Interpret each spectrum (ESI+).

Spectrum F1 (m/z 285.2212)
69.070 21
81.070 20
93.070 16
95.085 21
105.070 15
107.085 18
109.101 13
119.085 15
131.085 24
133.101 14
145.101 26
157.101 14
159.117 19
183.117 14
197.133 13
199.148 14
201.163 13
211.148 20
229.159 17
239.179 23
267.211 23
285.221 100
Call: Composition C20H29O+; not identified further. Estimated probability 1.00. Elutes at 347 s.
Assigned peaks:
69.070 C5H9+
81.070 C6H9+
93.070 C7H9+
95.085 C7H11+
105.070 C8H9+
107.085 C8H11+
109.101 C8H13+
119.085 C9H11+
131.085 C10H11+
133.101 C10H13+
145.101 C11H13+
157.101 C12H13+
159.117 C12H15+
183.117 C14H15+
197.133 C15H17+ (C5H12O lost)
199.148 C15H19+ (C5H10O lost)
201.163 C15H21+ (C5H8O lost)
211.148 C16H19+ (C4H10O lost)
229.159 C16H21O+ (C4H8 lost)
239.179 C18H23+ (C2H6O lost)
267.211 C20H27+ (H2O lost)
285.221 C20H29O+ precursor

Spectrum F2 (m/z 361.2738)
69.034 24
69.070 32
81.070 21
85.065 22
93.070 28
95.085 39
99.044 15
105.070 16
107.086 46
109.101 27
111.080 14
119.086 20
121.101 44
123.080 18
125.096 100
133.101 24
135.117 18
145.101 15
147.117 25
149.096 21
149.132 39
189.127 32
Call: Composition C23H37O3+; not identified further. Estimated probability 0.99. Elutes at 348 s.
Assigned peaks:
69.034 C4H5O+
69.070 C5H9+
81.070 C6H9+
85.065 C5H9O+
93.070 C7H9+
95.085 C7H11+
99.044 C5H7O2+
105.070 C8H9+
107.086 C8H11+
109.101 C8H13+
111.080 C7H11O+
119.086 C9H11+
121.101 C9H13+
123.080 C8H11O+
125.096 C8H13O+
133.101 C10H13+
135.117 C10H15+
145.101 C11H13+
147.117 C11H15+
149.096 C10H13O+
149.132 C11H17+
189.127 C13H17O+

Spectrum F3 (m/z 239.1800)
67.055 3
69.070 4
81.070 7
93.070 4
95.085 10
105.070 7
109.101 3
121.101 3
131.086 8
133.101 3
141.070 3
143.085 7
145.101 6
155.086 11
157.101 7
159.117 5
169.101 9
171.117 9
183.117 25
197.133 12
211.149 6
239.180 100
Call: Composition C18H23+; not identified further. Estimated probability 0.98. Elutes at 350 s.
Assigned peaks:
67.055 C5H7+
69.070 C5H9+
81.070 C6H9+
93.070 C7H9+
95.085 C7H11+
105.070 C8H9+
109.101 C8H13+
121.101 C9H13+
131.086 C10H11+
133.101 C10H13+
141.070 C11H9+ (C7H14 lost)
143.085 C11H11+ (C7H12 lost)
145.101 C11H13+ (C7H10 lost)
155.086 C12H11+ (C6H12 lost)
157.101 C12H13+ (C6H10 lost)
159.117 C12H15+ (C6H8 lost)
169.101 C13H13+ (C5H10 lost)
171.117 C13H15+ (C5H8 lost)
183.117 C14H15+ (C4H8 lost)
197.133 C15H17+ (C3H6 lost)
211.149 C16H19+ (C2H4 lost)
239.180 C18H23+ precursor

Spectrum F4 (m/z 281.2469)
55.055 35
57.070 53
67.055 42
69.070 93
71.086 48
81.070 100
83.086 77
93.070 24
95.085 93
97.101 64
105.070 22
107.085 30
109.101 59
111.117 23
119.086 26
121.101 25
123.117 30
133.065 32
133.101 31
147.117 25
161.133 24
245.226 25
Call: Composition C18H33O2+; not identified further. Class: Fatty Acyls. Estimated probability 1.00. Elutes at 352 s.
Assigned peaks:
55.055 C4H7+
57.070 C4H9+
67.055 C5H7+
69.070 C5H9+
71.086 C5H11+
81.070 C6H9+
83.086 C6H11+
93.070 C7H9+
95.085 C7H11+
97.101 C7H13+
105.070 C8H9+
107.085 C8H11+
109.101 C8H13+
111.117 C8H15+
119.086 C9H11+
121.101 C9H13+
123.117 C9H15+
133.101 C10H13+
147.117 C11H15+
245.226 C18H29+ (2 H2O lost)

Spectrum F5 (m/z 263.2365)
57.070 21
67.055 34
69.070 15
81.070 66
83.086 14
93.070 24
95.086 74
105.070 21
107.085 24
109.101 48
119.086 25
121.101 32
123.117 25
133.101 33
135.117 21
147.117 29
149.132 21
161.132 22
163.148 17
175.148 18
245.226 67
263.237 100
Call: Composition C18H31O+; not identified further. Class: Fatty Acyls. Estimated probability 1.00. Elutes at 353 s.
Assigned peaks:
57.070 C4H9+
67.055 C5H7+
69.070 C5H9+
81.070 C6H9+
83.086 C6H11+
93.070 C7H9+
95.086 C7H11+
105.070 C8H9+
107.085 C8H11+
109.101 C8H13+
119.086 C9H11+
121.101 C9H13+
123.117 C9H15+
133.101 C10H13+
135.117 C10H15+
147.117 C11H15+
149.132 C11H17+
161.132 C12H17+
163.148 C12H19+
175.148 C13H19+ (C5H12O lost)
245.226 C18H29+ (H2O lost)
263.237 C18H31O+ precursor

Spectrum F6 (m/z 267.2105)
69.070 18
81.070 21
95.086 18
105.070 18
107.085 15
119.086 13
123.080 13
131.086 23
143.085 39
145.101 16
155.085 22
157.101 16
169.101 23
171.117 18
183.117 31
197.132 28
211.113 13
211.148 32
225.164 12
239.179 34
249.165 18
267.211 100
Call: Composition C20H27+; not identified further. Estimated probability 1.00. Elutes at 353 s.
Assigned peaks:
69.070 C5H9+
81.070 C6H9+
95.086 C7H11+
105.070 C8H9+
107.085 C8H11+
119.086 C9H11+
131.086 C10H11+
143.085 C11H11+
145.101 C11H13+
155.085 C12H11+
157.101 C12H13+
169.101 C13H13+ (C7H14 lost)
171.117 C13H15+ (C7H12 lost)
183.117 C14H15+ (C6H12 lost)
197.132 C15H17+ (C5H10 lost)
211.148 C16H19+ (C4H8 lost)
225.164 C17H21+ (C3H6 lost)
239.179 C18H23+ (C2H4 lost)
267.211 C20H27+ precursor

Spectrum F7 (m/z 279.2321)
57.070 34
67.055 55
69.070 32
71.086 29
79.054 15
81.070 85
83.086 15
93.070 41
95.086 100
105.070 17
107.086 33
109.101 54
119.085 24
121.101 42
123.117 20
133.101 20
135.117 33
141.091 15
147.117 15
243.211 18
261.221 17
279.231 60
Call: Composition C18H31O2+; not identified further. Class: Fatty Acyls. Estimated probability 1.00. Elutes at 354 s.
Assigned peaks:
57.070 C4H9+
67.055 C5H7+
69.070 C5H9+
71.086 C5H11+
79.054 C6H7+
81.070 C6H9+
83.086 C6H11+
93.070 C7H9+
95.086 C7H11+
105.070 C8H9+
107.086 C8H11+
109.101 C8H13+
119.085 C9H11+
121.101 C9H13+
123.117 C9H15+
133.101 C10H13+
135.117 C10H15+
141.091 C8H13O2+
147.117 C11H15+
243.211 C18H27+ (2 H2O lost)
261.221 C18H29O+ (H2O lost)
279.231 C18H31O2+ precursor

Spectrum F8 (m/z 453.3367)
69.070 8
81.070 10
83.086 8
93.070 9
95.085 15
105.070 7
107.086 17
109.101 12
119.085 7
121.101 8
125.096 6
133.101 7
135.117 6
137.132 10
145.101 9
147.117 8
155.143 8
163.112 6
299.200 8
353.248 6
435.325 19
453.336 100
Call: Composition C30H45O3+; not identified further. Estimated probability 1.00. Elutes at 355 s.
Assigned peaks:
69.070 C5H9+
81.070 C6H9+
83.086 C6H11+
93.070 C7H9+
95.085 C7H11+
105.070 C8H9+
107.086 C8H11+
109.101 C8H13+
119.085 C9H11+
121.101 C9H13+
125.096 C8H13O+
133.101 C10H13+
135.117 C10H15+
137.132 C10H17+
145.101 C11H13+
147.117 C11H15+
155.143 C10H19O+
163.112 C11H15O+
299.200 C20H27O2+
353.248 C24H33O2+
435.325 C30H43O2+ (H2O lost)
453.336 C30H45O3+ precursor

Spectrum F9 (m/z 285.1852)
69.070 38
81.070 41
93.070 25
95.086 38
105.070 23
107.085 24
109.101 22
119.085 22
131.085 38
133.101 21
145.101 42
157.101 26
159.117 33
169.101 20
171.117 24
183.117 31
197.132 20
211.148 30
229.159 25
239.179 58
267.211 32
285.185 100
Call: Composition C19H25O2+; not identified further. Estimated probability 1.00. Elutes at 355 s.
Assigned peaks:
69.070 C5H9+
81.070 C6H9+
93.070 C7H9+
95.086 C7H11+
105.070 C8H9+
107.085 C8H11+
109.101 C8H13+
119.085 C9H11+
131.085 C10H11+
133.101 C10H13+
145.101 C11H13+
157.101 C12H13+
159.117 C12H15+
169.101 C13H13+
171.117 C13H15+
183.117 C14H15+
197.132 C15H17+ (C4H8O2 lost)
211.148 C16H19+ (C3H6O2 lost)
229.159 C16H21O+ (C3H4O lost)
239.179 C18H23+ (CH2O2 lost)
285.185 C19H25O2+ precursor

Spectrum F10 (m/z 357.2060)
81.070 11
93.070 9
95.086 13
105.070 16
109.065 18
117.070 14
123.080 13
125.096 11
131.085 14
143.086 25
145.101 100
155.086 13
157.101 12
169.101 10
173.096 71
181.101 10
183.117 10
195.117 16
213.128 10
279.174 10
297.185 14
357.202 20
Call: Composition C22H29O4+; not identified further. Estimated probability 1.00. Elutes at 356 s.
Assigned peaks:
81.070 C6H9+
93.070 C7H9+
95.086 C7H11+
105.070 C8H9+
109.065 C7H9O+
117.070 C9H9+
123.080 C8H11O+
125.096 C8H13O+
131.085 C10H11+
143.086 C11H11+
145.101 C11H13+
155.086 C12H11+
157.101 C12H13+
169.101 C13H13+
173.096 C12H13O+
181.101 C14H13+
183.117 C14H15+
195.117 C15H15+
213.128 C15H17O+
279.174 C20H23O+ (C2H6O3 lost)
297.185 C20H25O2+ (C2H4O2 lost)
357.202 C22H29O4+ precursor

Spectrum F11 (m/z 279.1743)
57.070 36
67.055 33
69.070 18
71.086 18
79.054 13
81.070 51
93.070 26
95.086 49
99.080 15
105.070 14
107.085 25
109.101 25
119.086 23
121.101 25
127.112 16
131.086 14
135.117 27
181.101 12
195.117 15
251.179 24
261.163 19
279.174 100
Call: Composition C20H23O+; not identified further. Estimated probability 1.00. Elutes at 357 s.
Assigned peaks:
57.070 C4H9+
67.055 C5H7+
69.070 C5H9+
71.086 C5H11+
79.054 C6H7+
81.070 C6H9+
93.070 C7H9+
95.086 C7H11+
99.080 C6H11O+
105.070 C8H9+
107.085 C8H11+
109.101 C8H13+
119.086 C9H11+
121.101 C9H13+
127.112 C8H15O+
131.086 C10H11+
135.117 C10H15+
181.101 C14H13+ (C6H10O lost)
195.117 C15H15+ (C5H8O lost)
251.179 C19H23+ (CO lost)
279.174 C20H23O+ precursor

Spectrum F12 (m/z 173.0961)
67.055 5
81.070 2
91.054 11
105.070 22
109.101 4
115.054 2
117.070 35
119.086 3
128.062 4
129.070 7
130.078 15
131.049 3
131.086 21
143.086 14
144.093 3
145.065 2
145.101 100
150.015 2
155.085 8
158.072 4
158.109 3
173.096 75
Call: Composition C12H13O+; not identified further. Estimated probability 1.00. Co-elutes with F10, which gives this ion as a fragment: possibly formed in the source. Elutes at 358 s.
Assigned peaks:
67.055 C5H7+
91.054 C7H7+ (C5H6O lost)
105.070 C8H9+ (C4H4O lost)
117.070 C9H9+ (C3H4O lost)
129.070 C10H9+ (C2H4O lost)
130.078 C10H10+•
131.086 C10H11+ (C2H2O lost)
143.086 C11H11+ (CH2O lost)
145.101 C11H13+ (CO lost)
155.085 C12H11+ (H2O lost)
173.096 C12H13O+ precursor

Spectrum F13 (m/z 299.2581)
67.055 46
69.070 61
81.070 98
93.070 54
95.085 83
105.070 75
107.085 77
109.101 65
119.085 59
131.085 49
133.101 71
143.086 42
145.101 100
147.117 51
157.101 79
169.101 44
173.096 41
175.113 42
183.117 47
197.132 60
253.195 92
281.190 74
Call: Composition C18H35O3+; not identified further. Estimated probability 1.00. Elutes at 359 s.
Assigned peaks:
67.055 C5H7+
69.070 C5H9+
81.070 C6H9+
93.070 C7H9+
95.085 C7H11+
105.070 C8H9+
107.085 C8H11+
109.101 C8H13+
119.085 C9H11+
131.085 C10H11+
133.101 C10H13+
145.101 C11H13+
147.117 C11H15+
Candidates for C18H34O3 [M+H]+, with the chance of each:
FA 18:1+1O, CCCCCCCCC1OC1CCCCCCCC(=O)O 0.11
something else 0.89

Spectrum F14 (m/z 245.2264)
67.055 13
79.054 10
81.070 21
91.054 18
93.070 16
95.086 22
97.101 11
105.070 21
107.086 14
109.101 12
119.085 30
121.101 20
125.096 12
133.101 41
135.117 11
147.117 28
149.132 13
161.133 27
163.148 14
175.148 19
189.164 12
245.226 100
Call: Composition C18H29+; not identified further. Estimated probability 1.00. Elutes at 359 s.
Assigned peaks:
67.055 C5H7+
79.054 C6H7+
81.070 C6H9+
91.054 C7H7+
93.070 C7H9+
95.086 C7H11+
97.101 C7H13+
105.070 C8H9+
107.086 C8H11+
109.101 C8H13+
119.085 C9H11+
121.101 C9H13+
133.101 C10H13+
135.117 C10H15+
147.117 C11H15+ (C7H14 lost)
149.132 C11H17+ (C7H12 lost)
161.133 C12H17+ (C6H12 lost)
163.148 C12H19+ (C6H10 lost)
175.148 C13H19+ (C5H10 lost)
189.164 C14H21+ (C4H8 lost)
245.226 C18H29+ precursor

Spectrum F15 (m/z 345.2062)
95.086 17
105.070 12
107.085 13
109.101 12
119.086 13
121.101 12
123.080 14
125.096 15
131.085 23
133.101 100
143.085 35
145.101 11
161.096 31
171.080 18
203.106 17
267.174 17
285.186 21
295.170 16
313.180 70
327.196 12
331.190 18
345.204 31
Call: Composition C21H29O4+; not identified further. Estimated probability 1.00. Elutes at 360 s.
Assigned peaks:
95.086 C7H11+
105.070 C8H9+
107.085 C8H11+
109.101 C8H13+
119.086 C9H11+
121.101 C9H13+
123.080 C8H11O+
125.096 C8H13O+
131.085 C10H11+
133.101 C10H13+
143.085 C11H11+
145.101 C11H13+
161.096 C11H13O+
171.080 C12H11O+
203.106 C13H15O2+
267.174 C19H23O+ (C2H6O3 lost)
285.186 C19H25O2+ (C2H4O2 lost)
295.170 C20H23O2+ (CH6O2 lost)
313.180 C20H25O3+ (CH4O lost)
327.196 C21H27O3+ (H2O lost)
331.190 C20H27O4+ (CH2 lost)
345.204 C21H29O4+ precursor

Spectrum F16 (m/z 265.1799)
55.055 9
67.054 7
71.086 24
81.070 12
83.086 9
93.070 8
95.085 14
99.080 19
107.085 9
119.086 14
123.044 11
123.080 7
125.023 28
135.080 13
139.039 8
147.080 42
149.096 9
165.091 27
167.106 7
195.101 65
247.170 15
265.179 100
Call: Composition C16H25O3+; not identified further. Estimated probability 1.00. Elutes at 360 s.
Assigned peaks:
55.055 C4H7+
67.054 C5H7+
71.086 C5H11+
81.070 C6H9+
83.086 C6H11+
93.070 C7H9+
95.085 C7H11+
99.080 C6H11O+
107.085 C8H11+
119.086 C9H11+
123.044 C7H7O2+
123.080 C8H11O+
125.023 C6H5O3+
135.080 C9H11O+
139.039 C7H7O3+
147.080 C10H11O+
149.096 C10H13O+
165.091 C10H13O2+
167.106 C10H15O2+ (C6H10O lost)
195.101 C11H15O3+ (C5H10 lost)
247.170 C16H23O2+ (H2O lost)
265.179 C16H25O3+ precursor

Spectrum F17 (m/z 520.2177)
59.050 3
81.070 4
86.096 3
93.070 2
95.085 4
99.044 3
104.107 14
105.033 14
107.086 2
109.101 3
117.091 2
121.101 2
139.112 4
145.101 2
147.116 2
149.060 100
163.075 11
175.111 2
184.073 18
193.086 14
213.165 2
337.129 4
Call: Ion C26H34NO10+, likely [M+NH4]+ of C26H30O10; structure open. Class: Benzene and substituted derivatives. Estimated probability 0.93. Elutes at 361 s.
Assigned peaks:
95.085 C7H11+
105.033 C7H5O+
139.112 C9H15O+
149.060 C9H9O2+
163.075 C10H11O2+
184.073 C9H12O4+•
193.086 C11H13O3+
337.129 C17H21O7+
Candidates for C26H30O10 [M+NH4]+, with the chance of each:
O=C(CCC(=O)OCCOCCOC(=O)c1ccccc1)OCCOCCOC(=O)c1ccccc1 (in silico) 0.23
something else 0.77

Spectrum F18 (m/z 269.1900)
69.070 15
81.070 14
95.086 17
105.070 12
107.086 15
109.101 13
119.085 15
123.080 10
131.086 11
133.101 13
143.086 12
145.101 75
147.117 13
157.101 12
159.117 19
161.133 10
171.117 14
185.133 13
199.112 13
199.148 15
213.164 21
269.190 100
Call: Composition C19H25O+; not identified further. Estimated probability 1.00. Elutes at 364 s.
Assigned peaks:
69.070 C5H9+
81.070 C6H9+
95.086 C7H11+
105.070 C8H9+
107.086 C8H11+
109.101 C8H13+
119.085 C9H11+
123.080 C8H11O+
131.086 C10H11+
133.101 C10H13+
143.086 C11H11+
145.101 C11H13+
147.117 C11H15+
157.101 C12H13+
159.117 C12H15+
161.133 C12H17+
171.117 C13H15+ (C6H10O lost)
185.133 C14H17+ (C5H8O lost)
199.112 C14H15O+ (C5H10 lost)
199.148 C15H19+ (C4H6O lost)
213.164 C16H21+ (C3H4O lost)
269.190 C19H25O+ precursor

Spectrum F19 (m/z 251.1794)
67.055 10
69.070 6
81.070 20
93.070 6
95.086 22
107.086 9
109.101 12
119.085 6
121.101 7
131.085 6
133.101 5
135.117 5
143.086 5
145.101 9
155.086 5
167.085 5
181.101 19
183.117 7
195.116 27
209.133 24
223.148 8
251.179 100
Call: Composition C19H23+; not identified further. Estimated probability 0.94. Elutes at 366 s.
Assigned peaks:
67.055 C5H7+
69.070 C5H9+
81.070 C6H9+
93.070 C7H9+
95.086 C7H11+
107.086 C8H11+
109.101 C8H13+
119.085 C9H11+
121.101 C9H13+
131.085 C10H11+
133.101 C10H13+
135.117 C10H15+
143.086 C11H11+
145.101 C11H13+
155.086 C12H11+ (C7H12 lost)
167.085 C13H11+ (C6H12 lost)
181.101 C14H13+ (C5H10 lost)
183.117 C14H15+ (C5H8 lost)
195.116 C15H15+ (C4H8 lost)
209.133 C16H17+ (C3H6 lost)
223.148 C17H19+ (C2H4 lost)
251.179 C19H23+ precursor

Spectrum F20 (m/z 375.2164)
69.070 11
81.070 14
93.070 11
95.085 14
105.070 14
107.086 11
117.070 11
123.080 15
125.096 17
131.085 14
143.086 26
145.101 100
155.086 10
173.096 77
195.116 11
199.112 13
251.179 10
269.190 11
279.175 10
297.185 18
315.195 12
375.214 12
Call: Composition C22H31O5+; not identified further. Estimated probability 1.00. Elutes at 367 s.
Assigned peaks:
69.070 C5H9+
81.070 C6H9+
93.070 C7H9+
95.085 C7H11+
105.070 C8H9+
107.086 C8H11+
117.070 C9H9+
123.080 C8H11O+
125.096 C8H13O+
131.085 C10H11+
143.086 C11H11+
145.101 C11H13+
155.086 C12H11+
173.096 C12H13O+
195.116 C15H15+
199.112 C14H15O+
251.179 C19H23+
269.190 C19H25O+
279.175 C20H23O+ (C2H8O4 lost)
297.185 C20H25O2+ (C2H6O3 lost)
315.195 C20H27O3+ (C2H4O2 lost)
375.214 C22H31O5+ precursor

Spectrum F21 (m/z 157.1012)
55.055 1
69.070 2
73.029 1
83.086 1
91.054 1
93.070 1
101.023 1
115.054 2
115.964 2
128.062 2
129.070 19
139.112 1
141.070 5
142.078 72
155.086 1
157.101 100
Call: Composition C12H13+; not identified further. Estimated probability 1.00. Elutes at 367 s.
Assigned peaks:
129.070 C10H9+ (C2H4 lost)
141.070 C11H9+ (CH4 lost)
142.078 C11H10+•
157.101 C12H13+ precursor

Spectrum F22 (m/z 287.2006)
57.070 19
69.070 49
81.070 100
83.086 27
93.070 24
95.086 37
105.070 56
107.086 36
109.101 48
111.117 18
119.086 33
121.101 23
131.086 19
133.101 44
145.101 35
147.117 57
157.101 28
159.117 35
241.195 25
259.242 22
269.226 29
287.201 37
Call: Composition C19H27O2+; not identified further. Estimated probability 0.99. Elutes at 370 s.
Assigned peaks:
57.070 C4H9+
69.070 C5H9+
81.070 C6H9+
83.086 C6H11+
93.070 C7H9+
95.086 C7H11+
105.070 C8H9+
107.086 C8H11+
109.101 C8H13+
111.117 C8H15+
119.086 C9H11+
121.101 C9H13+
131.086 C10H11+
133.101 C10H13+
145.101 C11H13+
147.117 C11H15+
157.101 C12H13+
159.117 C12H15+
241.195 C18H25+ (CH2O2 lost)
287.201 C19H27O2+ precursor

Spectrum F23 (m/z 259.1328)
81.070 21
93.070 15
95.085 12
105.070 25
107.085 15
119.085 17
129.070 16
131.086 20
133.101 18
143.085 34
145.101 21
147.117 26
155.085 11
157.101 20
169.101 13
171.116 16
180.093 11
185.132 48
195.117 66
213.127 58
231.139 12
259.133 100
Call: Composition C16H19O3+; not identified further. Estimated probability 0.96. Elutes at 374 s.
Assigned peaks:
81.070 C6H9+
93.070 C7H9+
95.085 C7H11+
105.070 C8H9+
107.085 C8H11+
119.085 C9H11+
129.070 C10H9+
131.086 C10H11+
133.101 C10H13+
143.085 C11H11+
145.101 C11H13+
147.117 C11H15+
155.085 C12H11+
157.101 C12H13+
169.101 C13H13+ (C3H6O3 lost)
171.116 C13H15+ (C3H4O3 lost)
180.093 C14H12+•
185.132 C14H17+ (C2H2O3 lost)
195.117 C15H15+ (CH2O2 + H2O lost)
213.127 C15H17O+ (CH2O2 lost)
231.139 C15H19O2+ (CO lost)
259.133 C16H19O3+ precursor
Candidates, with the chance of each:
Oidiodendronic acid, CC1(C(=O)O)CCCC2(C)C3=CC(=O)OCC3=CCC12 as [M+H-H2O]+ 0.05
C=C1C(=O)OC2C1CCC(=C)C1CC(C=O)C(=C)C12 as [M+H]+ 0.04
C=C1C(=O)OC2C1CCC(C(=O)O)=CCCC1(C)CC21 as [M+H-H2O]+ 0.03
something else 0.88

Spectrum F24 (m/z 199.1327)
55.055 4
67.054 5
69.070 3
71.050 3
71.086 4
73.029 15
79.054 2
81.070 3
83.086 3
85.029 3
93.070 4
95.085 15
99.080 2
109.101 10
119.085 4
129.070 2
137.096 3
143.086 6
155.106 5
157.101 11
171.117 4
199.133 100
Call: Composition C11H19O3+; not identified further. Estimated probability 0.99. Elutes at 376 s.
Assigned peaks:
55.055 C4H7+
67.054 C5H7+
69.070 C5H9+
71.050 C4H7O+
71.086 C5H11+
73.029 C3H5O2+
79.054 C6H7+
81.070 C6H9+
83.086 C6H11+
85.029 C4H5O2+
93.070 C7H9+
95.085 C7H11+
99.080 C6H11O+
109.101 C8H13+ (C3H6O3 lost)
119.085 C9H11+ (C2H8O3 lost)
129.070 C10H9+ (CH10O3 lost)
137.096 C9H13O+ (C2H6O2 lost)
155.106 C9H15O2+ (C2H4O lost)
199.133 C11H19O3+ precursor

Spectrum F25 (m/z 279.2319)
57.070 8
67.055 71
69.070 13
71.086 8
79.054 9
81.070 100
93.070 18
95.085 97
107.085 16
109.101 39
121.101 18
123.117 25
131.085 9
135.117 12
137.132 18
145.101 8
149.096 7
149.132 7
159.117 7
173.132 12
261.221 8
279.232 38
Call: Composition C18H31O2+; not identified further. Class: Fatty Acyls. Estimated probability 1.00. Elutes at 377 s.
Assigned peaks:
57.070 C4H9+
67.055 C5H7+
69.070 C5H9+
71.086 C5H11+
79.054 C6H7+
81.070 C6H9+
93.070 C7H9+
95.085 C7H11+
107.085 C8H11+
109.101 C8H13+
121.101 C9H13+
123.117 C9H15+
131.085 C10H11+
135.117 C10H15+
137.132 C10H17+
145.101 C11H13+
149.096 C10H13O+
149.132 C11H17+
261.221 C18H29O+ (H2O lost)
279.232 C18H31O2+ precursor

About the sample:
Source given for the study: environmental samples
Acquired on: Q Exactive
Sample: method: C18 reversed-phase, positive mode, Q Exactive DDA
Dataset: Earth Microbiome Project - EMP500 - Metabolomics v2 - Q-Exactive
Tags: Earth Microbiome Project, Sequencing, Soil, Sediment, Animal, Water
